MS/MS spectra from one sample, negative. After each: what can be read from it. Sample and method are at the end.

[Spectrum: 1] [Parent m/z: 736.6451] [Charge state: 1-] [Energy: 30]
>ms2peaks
127.0405[5] (C6H7O3-)
185.7934[3]
328.8878[4]
434.4020[9]
450.3992[4]
628.6026[5] (C42H78NO2- (loss of C3H8O4))
658.6229[4]
676.6240[100] (C43H82NO4- (loss of C2H4O2))
677.6313[21]
Result: Ion C45H86NO6-, likely [M+CH3COO]- of C43H83NO4; structure open. Estimated probability 0.98. It comes off at 1091 s.

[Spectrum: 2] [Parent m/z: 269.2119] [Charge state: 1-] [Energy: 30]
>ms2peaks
59.0142[13] (C2H3O2-)
72.9934[19] (C2HO3- (loss of C14H28))
199.0511[13]
199.0767[14]
269.2125[100] (precursor)
Result: The ion is C16H29O3-. Estimated probability 0.96. It comes off at 1091 s.

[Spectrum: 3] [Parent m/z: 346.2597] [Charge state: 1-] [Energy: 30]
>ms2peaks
59.0138[100] (C2H3O2-)
70.0380[19]
141.8455[18]
186.9603[20]
Result: The ion is C18H36NO5-. Estimated probability 0.95. It comes off at 1092 s.

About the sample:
MS platform: Thermo Orbitrap ID-X Tribrid
Sample: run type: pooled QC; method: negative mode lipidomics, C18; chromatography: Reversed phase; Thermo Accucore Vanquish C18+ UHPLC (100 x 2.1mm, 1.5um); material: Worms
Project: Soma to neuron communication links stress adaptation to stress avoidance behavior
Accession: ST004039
